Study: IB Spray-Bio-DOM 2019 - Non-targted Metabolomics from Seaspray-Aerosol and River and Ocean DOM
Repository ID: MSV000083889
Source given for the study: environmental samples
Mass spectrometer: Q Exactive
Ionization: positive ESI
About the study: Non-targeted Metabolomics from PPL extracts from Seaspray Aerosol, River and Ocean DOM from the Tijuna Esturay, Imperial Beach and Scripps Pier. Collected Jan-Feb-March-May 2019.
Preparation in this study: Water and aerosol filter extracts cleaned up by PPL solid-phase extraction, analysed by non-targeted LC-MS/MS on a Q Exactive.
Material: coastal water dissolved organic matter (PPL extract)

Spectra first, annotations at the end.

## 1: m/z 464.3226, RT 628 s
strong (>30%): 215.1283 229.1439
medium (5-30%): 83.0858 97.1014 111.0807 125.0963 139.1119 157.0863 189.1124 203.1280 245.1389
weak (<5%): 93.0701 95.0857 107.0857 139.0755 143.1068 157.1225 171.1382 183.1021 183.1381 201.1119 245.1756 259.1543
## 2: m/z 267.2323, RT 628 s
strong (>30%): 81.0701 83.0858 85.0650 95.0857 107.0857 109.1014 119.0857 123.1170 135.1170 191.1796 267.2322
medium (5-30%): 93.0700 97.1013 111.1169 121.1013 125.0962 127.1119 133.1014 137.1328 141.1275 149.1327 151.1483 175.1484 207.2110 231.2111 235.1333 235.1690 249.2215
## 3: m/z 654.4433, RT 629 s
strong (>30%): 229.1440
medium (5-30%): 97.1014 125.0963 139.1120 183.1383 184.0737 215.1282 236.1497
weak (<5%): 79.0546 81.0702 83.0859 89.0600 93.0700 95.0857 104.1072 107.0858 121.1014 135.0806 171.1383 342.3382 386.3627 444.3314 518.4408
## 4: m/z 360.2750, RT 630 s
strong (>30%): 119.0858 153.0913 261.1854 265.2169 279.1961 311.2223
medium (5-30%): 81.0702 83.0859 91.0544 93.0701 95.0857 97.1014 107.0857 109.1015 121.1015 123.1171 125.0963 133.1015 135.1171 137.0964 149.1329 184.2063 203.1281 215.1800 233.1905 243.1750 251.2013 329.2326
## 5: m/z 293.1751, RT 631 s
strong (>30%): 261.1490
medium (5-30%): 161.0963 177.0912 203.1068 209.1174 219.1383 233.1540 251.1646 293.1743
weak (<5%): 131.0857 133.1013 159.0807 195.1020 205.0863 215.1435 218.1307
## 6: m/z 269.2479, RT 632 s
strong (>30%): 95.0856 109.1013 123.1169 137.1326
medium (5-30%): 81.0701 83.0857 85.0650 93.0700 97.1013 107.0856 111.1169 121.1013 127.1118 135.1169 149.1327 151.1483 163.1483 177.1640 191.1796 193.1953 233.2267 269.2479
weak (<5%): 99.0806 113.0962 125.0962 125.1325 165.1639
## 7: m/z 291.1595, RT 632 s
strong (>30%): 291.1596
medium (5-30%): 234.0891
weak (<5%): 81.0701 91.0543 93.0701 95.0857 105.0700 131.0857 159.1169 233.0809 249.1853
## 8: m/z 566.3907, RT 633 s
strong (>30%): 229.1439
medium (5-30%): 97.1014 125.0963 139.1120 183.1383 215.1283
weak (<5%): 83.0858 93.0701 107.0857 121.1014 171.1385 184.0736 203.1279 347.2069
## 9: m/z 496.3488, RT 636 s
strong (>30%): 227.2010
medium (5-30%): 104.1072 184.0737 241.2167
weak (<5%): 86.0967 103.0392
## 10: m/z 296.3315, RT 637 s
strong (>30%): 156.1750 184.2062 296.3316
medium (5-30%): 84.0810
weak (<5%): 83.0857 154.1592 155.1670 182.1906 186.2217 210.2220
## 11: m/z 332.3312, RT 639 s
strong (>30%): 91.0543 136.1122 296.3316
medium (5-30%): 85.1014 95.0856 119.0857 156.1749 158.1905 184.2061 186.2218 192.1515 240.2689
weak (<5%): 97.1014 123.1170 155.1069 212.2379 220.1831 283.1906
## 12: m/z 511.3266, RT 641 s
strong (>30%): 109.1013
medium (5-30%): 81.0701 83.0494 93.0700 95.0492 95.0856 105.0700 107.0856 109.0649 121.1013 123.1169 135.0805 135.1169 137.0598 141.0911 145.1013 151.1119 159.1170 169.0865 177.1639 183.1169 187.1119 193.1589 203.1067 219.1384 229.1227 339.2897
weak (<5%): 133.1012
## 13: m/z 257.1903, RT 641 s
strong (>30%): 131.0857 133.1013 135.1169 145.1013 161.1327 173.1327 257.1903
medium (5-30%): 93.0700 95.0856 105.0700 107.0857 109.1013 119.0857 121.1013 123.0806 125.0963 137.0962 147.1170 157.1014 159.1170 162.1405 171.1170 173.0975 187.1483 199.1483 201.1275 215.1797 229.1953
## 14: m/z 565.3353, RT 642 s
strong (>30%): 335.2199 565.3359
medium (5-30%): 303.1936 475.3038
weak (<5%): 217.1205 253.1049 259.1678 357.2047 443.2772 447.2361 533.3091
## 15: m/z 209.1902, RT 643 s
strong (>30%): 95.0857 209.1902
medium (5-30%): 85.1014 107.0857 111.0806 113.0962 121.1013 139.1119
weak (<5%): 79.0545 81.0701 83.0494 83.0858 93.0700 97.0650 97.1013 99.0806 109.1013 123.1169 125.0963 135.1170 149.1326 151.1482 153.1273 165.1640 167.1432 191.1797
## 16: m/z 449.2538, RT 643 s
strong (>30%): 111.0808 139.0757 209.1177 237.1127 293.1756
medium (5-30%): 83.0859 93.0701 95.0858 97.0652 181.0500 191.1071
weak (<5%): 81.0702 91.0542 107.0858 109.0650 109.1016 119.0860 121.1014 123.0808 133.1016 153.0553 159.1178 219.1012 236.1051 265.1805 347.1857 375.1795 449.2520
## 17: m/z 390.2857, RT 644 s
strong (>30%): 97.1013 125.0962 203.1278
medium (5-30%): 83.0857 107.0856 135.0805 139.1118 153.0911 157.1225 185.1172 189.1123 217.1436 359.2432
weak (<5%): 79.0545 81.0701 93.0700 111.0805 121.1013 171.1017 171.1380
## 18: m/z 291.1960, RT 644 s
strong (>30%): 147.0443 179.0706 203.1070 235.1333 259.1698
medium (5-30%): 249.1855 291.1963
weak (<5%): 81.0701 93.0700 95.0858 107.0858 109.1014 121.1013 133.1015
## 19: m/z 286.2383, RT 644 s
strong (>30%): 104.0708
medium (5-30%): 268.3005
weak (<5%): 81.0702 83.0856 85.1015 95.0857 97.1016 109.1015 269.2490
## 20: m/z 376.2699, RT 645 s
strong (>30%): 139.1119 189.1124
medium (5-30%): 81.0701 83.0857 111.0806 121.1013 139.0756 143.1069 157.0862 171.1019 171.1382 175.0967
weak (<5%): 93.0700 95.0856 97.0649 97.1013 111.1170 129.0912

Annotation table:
1 (464.3226): Likely formula C23H42O8 ([M+NH4]+, ion C23H46NO8+).
Peak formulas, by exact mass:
- 83.0858: C6H11+
- 97.1014: C7H13+
- 111.0807: C7H11O+
- 125.0963: C8H13O+
- 139.0755: C8H11O2+
- 139.1119: C9H15O+
- 157.0863: C8H13O3+
- 189.1124: C9H17O4+
- 203.1280: C10H19O4+
- 215.1283: C11H19O4+
- 229.1439: C12H21O4+
- 245.1389: C12H21O5+
- 259.1543: C13H23O5+
2 (267.2323): Likely formula C17H30O2 ([M+H]+, ion C17H31O2+).
Peak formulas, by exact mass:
- 81.0701: C6H9+
- 83.0858: C6H11+
- 85.0650: C5H9O+
- 93.0700: C7H9+
- 95.0857: C7H11+
- 97.1013: C7H13+
- 107.0857: C8H11+
- 109.1014: C8H13+
- 111.1169: C8H15+
- 119.0857: C9H11+
- 121.1013: C9H13+
- 123.1170: C9H15+
- 125.0962: C8H13O+
- 127.1119: C8H15O+
- 135.1170: C10H15+
- 137.1328: C10H17+
- 141.1275: C9H17O+
- 149.1327: C11H17+
- 151.1483: C11H19+
- 191.1796: C14H23+ (loss of C3H8O2)
- 207.2110: C15H27+ (loss of C2H4O2)
- 231.2111: C17H27+ (loss of 2 H2O)
- 249.2215: C17H29O+ (loss of H2O)
- 267.2322: C17H31O2+ (precursor)
3 (654.4433): Likely formula C32H60O12 ([M+NH4]+, ion C32H64NO12+).
Peak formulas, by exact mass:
- 81.0702: C6H9+
- 89.0600: C4H9O2+
- 97.1014: C7H13+
- 121.1014: C9H13+
- 125.0963: C8H13O+
- 139.1120: C9H15O+
- 183.1383: C11H19O2+
- 184.0737: C9H12O4+•
- 215.1282: C11H19O4+
- 229.1440: C12H21O4+
- 236.1497: C10H22NO5+
4 (360.2750): Composition C19H38NO5+; not identified further. (p = 1.00).
Peak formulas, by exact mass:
- 81.0702: C6H9+
- 83.0859: C6H11+
- 91.0544: C7H7+
- 93.0701: C7H9+
- 95.0857: C7H11+
- 97.1014: C7H13+
- 107.0857: C8H11+
- 109.1015: C8H13+
- 119.0858: C9H11+
- 121.1015: C9H13+
- 123.1171: C9H15+
- 125.0963: C8H13O+
- 135.1171: C10H15+
- 137.0964: C9H13O+
- 149.1329: C11H17+
- 153.0913: C9H13O2+
- 184.2063: C12H26N+
- 203.1281: C10H19O4+
- 215.1800: C16H23+
- 233.1905: C16H25O+
- 243.1750: C17H23O+
- 251.2013: C16H27O2+
- 261.1854: C17H25O2+ (loss of C2H13NO3)
- 265.2169: C17H29O2+ (loss of C2H9NO3)
- 279.1961: C17H27O3+ (loss of C2H11NO2)
- 311.2223: C18H31O4+ (loss of CH7NO)
- 329.2326: C18H33O5+ (loss of CH5N)
5 (293.1751): Likely formula C17H24O4 ([M+H]+, ion C17H25O4+). (p = 0.85).
Peak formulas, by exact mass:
- 161.0963: C11H13O+
- 177.0912: C11H13O2+
- 203.1068: C13H15O2+ (loss of C4H10O2)
- 209.1174: C12H17O3+ (loss of C5H8O)
- 219.1383: C14H19O2+ (loss of C3H6O2)
- 233.1540: C15H21O2+ (loss of C2H4O2)
- 251.1646: C15H23O3+ (loss of C2H2O)
- 261.1490: C16H21O3+ (loss of CH4O)
- 293.1743: C17H25O4+ (precursor)
6 (269.2479): Likely formula C17H32O2 ([M+H]+, ion C17H33O2+).
Peak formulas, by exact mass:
- 81.0701: C6H9+
- 83.0857: C6H11+
- 85.0650: C5H9O+
- 93.0700: C7H9+
- 95.0856: C7H11+
- 97.1013: C7H13+
- 99.0806: C6H11O+
- 107.0856: C8H11+
- 109.1013: C8H13+
- 111.1169: C8H15+
- 121.1013: C9H13+
- 123.1169: C9H15+
- 127.1118: C8H15O+
- 135.1169: C10H15+
- 137.1326: C10H17+
- 151.1483: C11H19+
- 191.1796: C14H23+ (loss of C3H10O2)
- 193.1953: C14H25+ (loss of C3H8O2)
- 233.2267: C17H29+ (loss of 2 H2O)
- 269.2479: C17H33O2+ (precursor)
7 (291.1595): Composition C17H23O4+; not identified further.
Peak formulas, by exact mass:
- 81.0701: C6H9+
- 91.0543: C7H7+
- 93.0701: C7H9+
- 95.0857: C7H11+
- 105.0700: C8H9+
- 131.0857: C10H11+
- 159.1169: C12H15+
- 233.0809: C13H13O4+ (loss of C4H10)
- 234.0891: C13H14O4+•
- 291.1596: C17H23O4+ (precursor)
8 (566.3907): Likely formula C28H52O10 ([M+NH4]+, ion C28H56NO10+). (p = 1.00).
Peak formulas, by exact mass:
- 97.1014: C7H13+
- 125.0963: C8H13O+
- 139.1120: C9H15O+
- 183.1383: C11H19O2+
- 215.1283: C11H19O4+
- 229.1439: C12H21O4+
- 347.2069: C17H31O7+
9 (496.3488): Tentative composition C24H50NO9+. This ion alone may not settle the call. (p = 0.81).
Peak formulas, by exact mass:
- 104.1072: C5H14NO+
- 184.0737: C9H12O4+•
- 227.2010: C14H27O2+
- 241.2167: C15H29O2+
10 (296.3315): Composition C20H42N+; not identified further. (p = 1.00).
Peak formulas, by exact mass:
- 84.0810: C5H10N+
- 154.1592: C10H20N+
- 156.1750: C10H22N+
- 182.1906: C12H24N+
- 184.2062: C12H26N+
- 296.3316: C20H42N+ (precursor)
11 (332.3312): Composition C23H42N+; not identified further. (p = 1.00).
Peak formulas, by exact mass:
- 85.1014: C6H13+
- 91.0543: C7H7+
- 95.0856: C7H11+
- 97.1014: C7H13+
- 119.0857: C9H11+
- 136.1122: C9H14N+
- 156.1749: C10H22N+
- 158.1905: C10H24N+
- 184.2061: C12H26N+
- 186.2218: C12H28N+
- 212.2379: C14H30N+
- 240.2689: C16H34N+ (loss of C7H8)
12 (511.3266): Likely formula C28H46O8 ([M+H]+, ion C28H47O8+).
Peak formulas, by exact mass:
- 81.0701: C6H9+
- 83.0494: C5H7O+
- 93.0700: C7H9+
- 95.0492: C6H7O+
- 95.0856: C7H11+
- 105.0700: C8H9+
- 107.0856: C8H11+
- 109.0649: C7H9O+
- 109.1013: C8H13+
- 121.1013: C9H13+
- 123.1169: C9H15+
- 135.0805: C9H11O+
- 135.1169: C10H15+
- 137.0598: C8H9O2+
- 141.0911: C8H13O2+
- 145.1013: C11H13+
- 151.1119: C10H15O+
- 159.1170: C12H15+
- 169.0865: C9H13O3+
- 177.1639: C13H21+
- 183.1169: C14H15+
- 187.1119: C13H15O+
- 193.1589: C13H21O+
- 203.1067: C13H15O2+
- 219.1384: C14H19O2+
- 229.1227: C15H17O2+
- 339.2897: C21H39O3+
13 (257.1903): Composition C18H25O+; not identified further. (p = 1.00).
Peak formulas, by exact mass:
- 93.0700: C7H9+
- 95.0856: C7H11+
- 105.0700: C8H9+
- 107.0857: C8H11+
- 109.1013: C8H13+
- 119.0857: C9H11+
- 121.1013: C9H13+
- 123.0806: C8H11O+
- 125.0963: C8H13O+
- 131.0857: C10H11+
- 135.1169: C10H15+
- 137.0962: C9H13O+
- 145.1013: C11H13+
- 147.1170: C11H15+
- 157.1014: C12H13+
- 159.1170: C12H15+ (loss of C6H10O)
- 161.1327: C12H17+ (loss of C6H8O)
- 162.1405: C12H18+•
- 171.1170: C13H15+ (loss of C5H10O)
- 173.1327: C13H17+ (loss of C5H8O)
- 187.1483: C14H19+ (loss of C4H6O)
- 199.1483: C15H19+ (loss of C3H6O)
- 201.1275: C14H17O+ (loss of C4H8)
- 215.1797: C16H23+ (loss of C2H2O)
- 229.1953: C17H25+ (loss of CO)
- 257.1903: C18H25O+ (precursor)
14 (565.3353): Likely formula C29H50O9 ([M+Na]+, ion C29H50NaO9+).
Peak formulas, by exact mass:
- 217.1205: C12H18NaO2+
- 253.1049: C11H18NaO5+
- 303.1936: C17H28NaO3+
- 335.2199: C18H32NaO4+
- 357.2047: C20H30NaO4+
- 443.2772: C25H40NaO5+
- 447.2361: C23H36NaO7+
- 475.3038: C26H44NaO6+ (loss of C3H6O3)
- 533.3091: C28H46NaO8+ (loss of CH4O)
- 565.3359: C29H50NaO9+ (precursor)
15 (209.1902): Composition C14H25O+; not identified further.
Peak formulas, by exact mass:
- 81.0701: C6H9+
- 83.0494: C5H7O+
- 83.0858: C6H11+
- 85.1014: C6H13+
- 93.0700: C7H9+
- 95.0857: C7H11+
- 97.0650: C6H9O+
- 97.1013: C7H13+
- 107.0857: C8H11+
- 109.1013: C8H13+
- 111.0806: C7H11O+ (loss of C7H14)
- 113.0962: C7H13O+ (loss of C7H12)
- 121.1013: C9H13+ (loss of C5H12O)
- 125.0963: C8H13O+ (loss of C6H12)
- 135.1170: C10H15+ (loss of C4H10O)
- 139.1119: C9H15O+ (loss of C5H10)
- 167.1432: C11H19O+ (loss of C3H6)
- 191.1797: C14H23+ (loss of H2O)
- 209.1902: C14H25O+ (precursor)
16 (449.2538): Composition C25H37O7+; not identified further. (p = 0.97).
Peak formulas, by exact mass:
- 83.0859: C6H11+
- 93.0701: C7H9+
- 95.0858: C7H11+
- 97.0652: C6H9O+
- 109.1016: C8H13+
- 111.0808: C7H11O+
- 121.1014: C9H13+
- 139.0757: C8H11O2+
- 153.0553: C8H9O3+
- 181.0500: C9H9O4+
- 191.1071: C12H15O2+
- 209.1177: C12H17O3+
- 237.1127: C13H17O4+
- 293.1756: C17H25O4+
- 449.2520: C25H37O7+ (precursor)
17 (390.2857): Composition C20H40NO6+; not identified further. (p = 1.00).
Peak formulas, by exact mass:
- 81.0701: C6H9+
- 83.0857: C6H11+
- 93.0700: C7H9+
- 97.1013: C7H13+
- 107.0856: C8H11+
- 121.1013: C9H13+
- 125.0962: C8H13O+
- 135.0805: C9H11O+
- 139.1118: C9H15O+
- 153.0911: C9H13O2+
- 157.1225: C9H17O2+
- 171.1017: C9H15O3+
- 185.1172: C10H17O3+
- 189.1123: C9H17O4+
- 203.1278: C10H19O4+
- 217.1436: C11H21O4+
- 359.2432: C19H35O6+ (loss of CH5N)
18 (291.1960): Composition C18H27O3+; not identified further. Class: Cinnamic acids and derivatives.
Peak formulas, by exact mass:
- 147.0443: C9H7O2+
- 179.0706: C10H11O3+
- 203.1070: C13H15O2+ (loss of C5H12O)
- 235.1333: C14H19O3+ (loss of C4H8)
- 249.1855: C16H25O2+ (loss of C2H2O)
- 259.1698: C17H23O2+ (loss of CH4O)
- 291.1963: C18H27O3+ (precursor)
19 (286.2383): Composition C16H32NO3+; not identified further. (p = 1.00).
Peak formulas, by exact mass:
- 95.0857: C7H11+
- 104.0708: C4H10NO2+
20 (376.2699): Likely formula C19H34O6 ([M+NH4]+, ion C19H38NO6+). (p = 0.99).
Peak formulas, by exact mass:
- 81.0701: C6H9+
- 83.0857: C6H11+
- 93.0700: C7H9+
- 97.1013: C7H13+
- 111.0806: C7H11O+
- 111.1170: C8H15+
- 121.1013: C9H13+
- 139.0756: C8H11O2+
- 139.1119: C9H15O+
- 143.1069: C8H15O2+
- 157.0862: C8H13O3+
- 171.1019: C9H15O3+
- 171.1382: C10H19O2+
- 175.0967: C8H15O4+
- 189.1124: C9H17O4+
